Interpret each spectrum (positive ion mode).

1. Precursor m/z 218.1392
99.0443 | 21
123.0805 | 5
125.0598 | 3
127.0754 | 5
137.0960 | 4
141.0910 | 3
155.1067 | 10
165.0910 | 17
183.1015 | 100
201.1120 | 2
The ion is C10H20NO4+. Estimated probability 1.00. Retention time: 189 s.
Annotated peaks: 99.0443 C5H7O2+; 123.0805 C8H11O+ (C2H9NO3 lost); 127.0754 C7H11O2+ (C3H9NO2 lost); 137.0960 C9H13O+ (CH7NO3 lost); 155.1067 C9H15O2+ (CH5NO2 lost); 165.0910 C10H13O2+ (2 H2O + NH3 lost); 183.1015 C10H15O3+ (H2O + NH3 lost)

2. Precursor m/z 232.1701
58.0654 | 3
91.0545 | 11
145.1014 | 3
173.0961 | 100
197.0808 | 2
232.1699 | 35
The ion is C15H22NO+. Estimated probability 1.00. Retention time: 184 s.
Annotated peaks: 91.0545 C7H7+; 173.0961 C12H13O+ (C3H9N lost); 232.1699 C15H22NO+ (precursor)

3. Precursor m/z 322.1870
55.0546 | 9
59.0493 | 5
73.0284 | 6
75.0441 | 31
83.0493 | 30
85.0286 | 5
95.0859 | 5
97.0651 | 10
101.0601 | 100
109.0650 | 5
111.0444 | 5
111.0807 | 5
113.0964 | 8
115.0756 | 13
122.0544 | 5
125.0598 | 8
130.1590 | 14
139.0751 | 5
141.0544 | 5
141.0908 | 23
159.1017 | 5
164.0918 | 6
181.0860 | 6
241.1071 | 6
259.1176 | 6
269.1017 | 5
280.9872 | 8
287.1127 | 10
Likely formula C14H24O7 ([M+NH4]+, ion C14H28NO7+). Estimated probability 0.93. Retention time: 179 s.
Annotated peaks: 55.0546 C4H7+; 59.0493 C3H7O+; 73.0284 C3H5O2+; 75.0441 C3H7O2+; 83.0493 C5H7O+; 85.0286 C4H5O2+; 95.0859 C7H11+; 97.0651 C6H9O+; 101.0601 C5H9O2+; 109.0650 C7H9O+; 111.0444 C6H7O2+; 111.0807 C7H11O+; 113.0964 C7H13O+; 115.0756 C6H11O2+; 125.0598 C7H9O2+; 139.0751 C8H11O2+; 141.0544 C7H9O3+; 141.0908 C8H13O2+; 159.1017 C8H15O3+; 164.0918 C6H14NO4+; 241.1071 C12H17O5+ (C2H11NO2 lost); 259.1176 C12H19O6+ (C2H9NO lost)

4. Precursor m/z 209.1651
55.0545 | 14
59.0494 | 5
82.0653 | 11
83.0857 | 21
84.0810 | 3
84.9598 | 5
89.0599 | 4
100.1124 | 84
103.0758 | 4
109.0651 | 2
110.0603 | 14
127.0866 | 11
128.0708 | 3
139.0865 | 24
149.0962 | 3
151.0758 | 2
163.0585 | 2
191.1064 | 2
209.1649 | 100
The ion is C12H21N2O+. Estimated probability 1.00. Retention time: 180 s.
Annotated peaks: 55.0545 C4H7+; 59.0494 C3H7O+; 82.0653 C5H8N+; 83.0857 C6H11+; 100.1124 C6H14N+; 110.0603 C6H8NO+ (C6H13N lost); 127.0866 C6H11N2O+ (C6H10 lost); 139.0865 C7H11N2O+ (C5H10 lost); 209.1649 C12H21N2O+ (precursor)

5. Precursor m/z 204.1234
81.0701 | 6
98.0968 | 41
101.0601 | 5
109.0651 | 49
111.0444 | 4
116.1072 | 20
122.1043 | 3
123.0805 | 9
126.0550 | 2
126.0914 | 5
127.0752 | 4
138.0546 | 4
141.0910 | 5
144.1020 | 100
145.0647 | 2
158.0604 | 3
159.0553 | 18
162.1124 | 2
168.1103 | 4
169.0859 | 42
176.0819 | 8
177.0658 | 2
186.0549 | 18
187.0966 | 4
The ion is C9H18NO4+. Estimated probability 1.00. Retention time: 189 s.
Annotated peaks: 81.0701 C6H9+; 101.0601 C5H9O2+; 109.0651 C7H9O+ (C2H9NO3 lost); 123.0805 C8H11O+ (CH7NO3 lost); 141.0910 C8H13O2+ (CH5NO2 lost); 169.0859 C9H13O3+ (H2O + NH3 lost)

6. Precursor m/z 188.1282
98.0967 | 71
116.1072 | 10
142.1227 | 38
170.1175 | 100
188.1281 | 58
The ion is C9H18NO3+. Estimated probability 1.00. Retention time: 186 s.
Annotated peaks: 98.0967 C6H12N+ (C3H6O3 lost); 116.1072 C6H14NO+ (C3H4O2 lost); 142.1227 C8H16NO+ (CH2O2 lost); 170.1175 C9H16NO2+ (H2O lost); 188.1281 C9H18NO3+ (precursor)

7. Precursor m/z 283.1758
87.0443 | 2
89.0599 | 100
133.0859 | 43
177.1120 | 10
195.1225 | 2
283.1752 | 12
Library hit: Hexaethylene glycol; C12H26O7; [M+H]+; OCCOCCOCCOCCOCCOCCO. Class: Organic oxygen compounds > Organooxygen compounds. Retention time: 174 s.
Annotated peaks: 87.0443 C4H7O2+; 89.0599 C4H9O2+; 133.0859 C6H13O3+; 177.1120 C8H17O4+; 195.1225 C8H19O5+ (C4H8O2 lost); 283.1752 C12H27O7+ (precursor)

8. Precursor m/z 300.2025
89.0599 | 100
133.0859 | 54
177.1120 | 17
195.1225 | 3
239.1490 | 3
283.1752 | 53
C12H26O7, seen as [M+NH4]+; assigned to Hexaethylene glycol, OCCOCCOCCOCCOCCOCCO. Class: Organooxygen compounds. Estimated probability 0.95. Retention time: 174 s.
Annotated peaks: 89.0599 C4H9O2+; 133.0859 C6H13O3+; 283.1752 C12H27O7+ (NH3 lost)
Candidates for C12H26O7 [M+NH4]+, with the chance of each: 95% Hexaethylene glycol, OCCOCCOCCOCCOCCOCCO; 5% none of these

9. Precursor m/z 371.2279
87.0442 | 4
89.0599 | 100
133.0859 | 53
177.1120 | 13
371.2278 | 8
The ion is C16H35O9+. Class: Organooxygen compounds. Estimated probability 0.99. Retention time: 190 s.
Annotated peaks: 89.0599 C4H9O2+; 133.0859 C6H13O3+; 177.1120 C8H17O4+; 371.2278 C16H35O9+ (precursor)

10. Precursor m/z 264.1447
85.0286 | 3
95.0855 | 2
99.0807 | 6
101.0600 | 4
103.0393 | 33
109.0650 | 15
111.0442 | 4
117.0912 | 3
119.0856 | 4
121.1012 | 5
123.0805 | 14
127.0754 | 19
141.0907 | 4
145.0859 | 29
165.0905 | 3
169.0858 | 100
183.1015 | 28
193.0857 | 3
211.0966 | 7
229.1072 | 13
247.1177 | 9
The ion is C11H22NO6+. Estimated probability 0.99. Retention time: 182 s.
Annotated peaks: 99.0807 C6H11O+; 101.0600 C5H9O2+; 103.0393 C4H7O3+; 109.0650 C7H9O+; 119.0856 C9H11+; 121.1012 C9H13+; 123.0805 C8H11O+; 127.0754 C7H11O2+; 141.0907 C8H13O2+; 145.0859 C7H13O3+; 169.0858 C9H13O3+ (C2H9NO3 lost); 183.1015 C10H15O3+ (CH7NO3 lost); 211.0966 C11H15O4+ (2 H2O + NH3 lost); 229.1072 C11H17O5+ (H2O + NH3 lost); 247.1177 C11H19O6+ (NH3 lost)

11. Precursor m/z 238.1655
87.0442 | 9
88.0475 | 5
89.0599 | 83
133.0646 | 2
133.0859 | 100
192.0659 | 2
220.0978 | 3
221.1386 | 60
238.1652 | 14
The ion is C10H24NO5+. Estimated probability 1.00. Retention time: 188 s.
Annotated peaks: 87.0442 C4H7O2+; 89.0599 C4H9O2+; 133.0859 C6H13O3+; 221.1386 C10H21O5+ (NH3 lost); 238.1652 C10H24NO5+ (precursor)

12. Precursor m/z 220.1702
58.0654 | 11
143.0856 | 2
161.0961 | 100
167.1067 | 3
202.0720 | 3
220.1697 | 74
Best ion formula, uncertain: C14H22NO+. Estimated probability 0.73. Retention time: 188 s.
Annotated peaks: 58.0654 C3H8N+; 161.0961 C11H13O+ (C3H9N lost); 220.1697 C14H22NO+ (precursor)

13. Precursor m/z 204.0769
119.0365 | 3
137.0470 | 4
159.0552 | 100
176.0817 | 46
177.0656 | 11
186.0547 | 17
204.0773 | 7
Likely formula C10H9N3O2 ([M+H]+, ion C10H10N3O2+). Estimated probability 0.74. Retention time: 183 s.
Annotated peaks: 159.0552 C9H7N2O+ (CH3NO lost); 176.0817 C9H10N3O+ (CO lost); 177.0656 C9H9N2O2+ (HCN lost); 204.0773 C10H10N3O2+ (precursor)

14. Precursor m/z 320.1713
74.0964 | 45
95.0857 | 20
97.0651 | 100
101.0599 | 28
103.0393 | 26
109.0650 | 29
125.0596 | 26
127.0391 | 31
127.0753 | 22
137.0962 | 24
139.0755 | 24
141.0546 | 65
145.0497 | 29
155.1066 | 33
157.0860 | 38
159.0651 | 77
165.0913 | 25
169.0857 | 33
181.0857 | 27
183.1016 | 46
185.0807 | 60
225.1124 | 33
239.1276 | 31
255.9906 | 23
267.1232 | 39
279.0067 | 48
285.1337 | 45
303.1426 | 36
The ion is C14H26NO7+. Estimated probability 0.92. Retention time: 185 s.
Annotated peaks: 95.0857 C7H11+; 97.0651 C6H9O+; 101.0599 C5H9O2+; 103.0393 C4H7O3+; 109.0650 C7H9O+; 125.0596 C7H9O2+; 127.0391 C6H7O3+; 127.0753 C7H11O2+; 137.0962 C9H13O+; 139.0755 C8H11O2+; 141.0546 C7H9O3+; 145.0497 C6H9O4+; 155.1066 C9H15O2+; 157.0860 C8H13O3+; 159.0651 C7H11O4+; 165.0913 C10H13O2+; 169.0857 C9H13O3+; 183.1016 C10H15O3+; 185.0807 C9H13O4+; 225.1124 C12H17O4+ (C2H9NO3 lost); 239.1276 C13H19O4+ (CH7NO3 lost); 267.1232 C14H19O5+ (2 H2O + NH3 lost); 285.1337 C14H21O6+ (H2O + NH3 lost); 303.1426 C14H23O7+ (NH3 lost)

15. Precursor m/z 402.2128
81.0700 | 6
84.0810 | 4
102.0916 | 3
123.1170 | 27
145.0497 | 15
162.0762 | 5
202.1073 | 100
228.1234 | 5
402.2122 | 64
The ion is C19H32NO8+. Estimated probability 0.98. Retention time: 174 s.
Annotated peaks: 81.0700 C6H9+; 123.1170 C9H15+; 145.0497 C6H9O4+; 162.0762 C6H12NO4+; 202.1073 C9H16NO4+; 228.1234 C11H18NO4+; 402.2122 C19H32NO8+ (precursor)

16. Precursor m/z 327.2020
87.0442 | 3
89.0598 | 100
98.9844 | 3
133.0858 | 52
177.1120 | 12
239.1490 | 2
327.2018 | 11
The ion is C14H31O8+. Class: Organooxygen compounds. Estimated probability 1.00. Retention time: 182 s.
Annotated peaks: 89.0598 C4H9O2+; 133.0858 C6H13O3+; 177.1120 C8H17O4+; 327.2018 C14H31O8+ (precursor)

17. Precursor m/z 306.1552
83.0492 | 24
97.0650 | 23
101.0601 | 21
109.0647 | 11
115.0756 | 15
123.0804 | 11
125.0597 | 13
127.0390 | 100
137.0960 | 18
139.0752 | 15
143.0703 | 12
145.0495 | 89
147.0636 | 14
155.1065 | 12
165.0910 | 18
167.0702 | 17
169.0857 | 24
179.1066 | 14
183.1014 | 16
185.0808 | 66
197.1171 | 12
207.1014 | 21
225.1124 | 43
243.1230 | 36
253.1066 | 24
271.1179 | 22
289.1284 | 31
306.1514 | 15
Likely formula C13H20O7 ([M+NH4]+, ion C13H24NO7+). Estimated probability 0.94. Retention time: 191 s.
Annotated peaks: 83.0492 C5H7O+; 97.0650 C6H9O+; 101.0601 C5H9O2+; 109.0647 C7H9O+; 115.0756 C6H11O2+; 123.0804 C8H11O+; 125.0597 C7H9O2+; 127.0390 C6H7O3+; 137.0960 C9H13O+; 139.0752 C8H11O2+; 143.0703 C7H11O3+; 145.0495 C6H9O4+; 155.1065 C9H15O2+; 165.0910 C10H13O2+; 167.0702 C9H11O3+; 169.0857 C9H13O3+; 179.1066 C11H15O2+; 183.1014 C10H15O3+; 185.0808 C9H13O4+; 197.1171 C11H17O3+; 207.1014 C12H15O3+ (CH9NO4 lost); 225.1124 C12H17O4+ (CH7NO3 lost); 243.1230 C12H19O5+ (CH5NO2 lost); 253.1066 C13H17O5+ (2 H2O + NH3 lost); 271.1179 C13H19O6+ (H2O + NH3 lost); 289.1284 C13H21O7+ (NH3 lost); 306.1514 C13H24NO7+ (precursor)

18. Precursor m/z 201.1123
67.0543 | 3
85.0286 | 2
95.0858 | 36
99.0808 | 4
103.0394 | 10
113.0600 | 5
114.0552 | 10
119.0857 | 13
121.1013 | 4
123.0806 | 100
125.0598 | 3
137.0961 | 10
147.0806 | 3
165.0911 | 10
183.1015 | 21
The ion is C10H17O4+. Estimated probability 0.99. Retention time: 178 s.
Annotated peaks: 95.0858 C7H11+; 103.0394 C4H7O3+ (C6H10O lost); 113.0600 C6H9O2+ (C4H8O2 lost); 119.0857 C9H11+ (CH6O4 lost); 121.1013 C9H13+ (CH4O4 lost); 123.0806 C8H11O+ (C2H6O3 lost); 137.0961 C9H13O+ (CH2O2 + H2O lost); 165.0911 C10H13O2+ (2 H2O lost); 183.1015 C10H15O3+ (H2O lost)

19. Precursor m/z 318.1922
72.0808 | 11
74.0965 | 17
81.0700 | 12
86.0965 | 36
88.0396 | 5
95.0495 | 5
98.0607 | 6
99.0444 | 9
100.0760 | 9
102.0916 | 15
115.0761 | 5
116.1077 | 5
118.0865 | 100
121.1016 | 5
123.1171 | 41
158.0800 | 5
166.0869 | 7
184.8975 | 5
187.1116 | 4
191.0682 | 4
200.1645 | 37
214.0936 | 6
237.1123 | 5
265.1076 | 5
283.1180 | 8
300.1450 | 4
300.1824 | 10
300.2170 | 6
The ion is C15H28NO6+. Estimated probability 0.98. Retention time: 174 s.
Annotated peaks: 72.0808 C4H10N+; 74.0965 C4H12N+; 81.0700 C6H9+; 86.0965 C5H12N+; 88.0396 C3H6NO2+; 95.0495 C6H7O+; 98.0607 C5H8NO+; 99.0444 C5H7O2+; 100.0760 C5H10NO+; 102.0916 C5H12NO+; 115.0761 C6H11O2+; 116.1077 C6H14NO+; 118.0865 C5H12NO2+; 121.1016 C9H13+; 123.1171 C9H15+; 166.0869 C9H12NO2+; 187.1116 C13H15O+; 200.1645 C11H22NO2+; 237.1123 C13H17O4+ (C2H11NO2 lost)

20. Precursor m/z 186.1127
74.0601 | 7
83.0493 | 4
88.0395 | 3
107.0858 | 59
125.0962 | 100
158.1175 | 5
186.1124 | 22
The ion is C9H16NO3+. Estimated probability 1.00. Retention time: 188 s.
Annotated peaks: 74.0601 C3H8NO+; 83.0493 C5H7O+; 107.0858 C8H11+ (CH5NO3 lost); 125.0962 C8H13O+ (CH3NO2 lost); 158.1175 C8H16NO2+ (CO lost); 186.1124 C9H16NO3+ (precursor)

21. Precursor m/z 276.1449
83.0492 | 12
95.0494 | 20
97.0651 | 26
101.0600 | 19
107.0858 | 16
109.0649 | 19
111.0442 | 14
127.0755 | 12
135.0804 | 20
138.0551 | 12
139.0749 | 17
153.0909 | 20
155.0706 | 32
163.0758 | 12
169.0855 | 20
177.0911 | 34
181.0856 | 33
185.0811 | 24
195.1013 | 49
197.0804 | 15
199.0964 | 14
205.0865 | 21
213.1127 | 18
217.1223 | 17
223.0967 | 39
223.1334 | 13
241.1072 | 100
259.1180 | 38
The ion is C12H22NO6+. Estimated probability 1.00. Retention time: 185 s.
Annotated peaks: 83.0492 C5H7O+; 95.0494 C6H7O+; 97.0651 C6H9O+; 101.0600 C5H9O2+; 107.0858 C8H11+; 109.0649 C7H9O+; 111.0442 C6H7O2+; 127.0755 C7H11O2+; 135.0804 C9H11O+; 139.0749 C8H11O2+; 153.0909 C9H13O2+; 155.0706 C8H11O3+; 163.0758 C10H11O2+; 169.0855 C9H13O3+; 177.0911 C11H13O2+ (CH9NO4 lost); 181.0856 C10H13O3+ (C2H9NO3 lost); 185.0811 C9H13O4+ (C3H9NO2 lost); 195.1013 C11H15O3+ (CH7NO3 lost); 197.0804 C10H13O4+ (C2H9NO2 lost); 199.0964 C10H15O4+ (C2H7NO2 lost); 205.0865 C12H13O3+ (H9NO3 lost); 213.1127 C11H17O4+ (CH5NO2 lost); 223.0967 C12H15O4+ (2 H2O + NH3 lost); 241.1072 C12H17O5+ (H2O + NH3 lost); 259.1180 C12H19O6+ (NH3 lost)

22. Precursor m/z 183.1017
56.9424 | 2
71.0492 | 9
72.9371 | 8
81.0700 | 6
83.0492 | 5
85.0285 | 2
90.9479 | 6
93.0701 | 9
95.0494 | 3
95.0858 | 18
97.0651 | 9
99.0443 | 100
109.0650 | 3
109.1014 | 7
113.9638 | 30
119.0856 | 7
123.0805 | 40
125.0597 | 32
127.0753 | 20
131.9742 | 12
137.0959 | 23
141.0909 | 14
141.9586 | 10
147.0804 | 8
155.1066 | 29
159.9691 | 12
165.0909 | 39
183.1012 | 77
The ion is C10H15O3+. Estimated probability 1.00. Retention time: 189 s.
Annotated peaks: 71.0492 C4H7O+; 81.0700 C6H9+; 83.0492 C5H7O+; 93.0701 C7H9+ (C3H6O3 lost); 95.0858 C7H11+ (C3H4O3 lost); 97.0651 C6H9O+ (C4H6O2 lost); 99.0443 C5H7O2+ (C5H8O lost); 109.1014 C8H13+ (C2H2O3 lost); 119.0856 C9H11+ (CH2O2 + H2O lost); 123.0805 C8H11O+ (C2H4O2 lost); 125.0597 C7H9O2+ (C3H6O lost); 127.0753 C7H11O2+ (C3H4O lost); 137.0959 C9H13O+ (CH2O2 lost); 141.0909 C8H13O2+ (C2H2O lost); 147.0804 C10H11O+ (2 H2O lost); 155.1066 C9H15O2+ (CO lost); 165.0909 C10H13O2+ (H2O lost); 183.1012 C10H15O3+ (precursor)

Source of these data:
Source given for the study: Cyanobacteria
Acquired on: Q Exactive
Study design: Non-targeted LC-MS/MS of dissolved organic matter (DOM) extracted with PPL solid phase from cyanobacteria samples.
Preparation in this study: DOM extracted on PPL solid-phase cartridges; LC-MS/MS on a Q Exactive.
Extract: PPL solid phase extraction
Material: dissolved organic matter PPL extract
Data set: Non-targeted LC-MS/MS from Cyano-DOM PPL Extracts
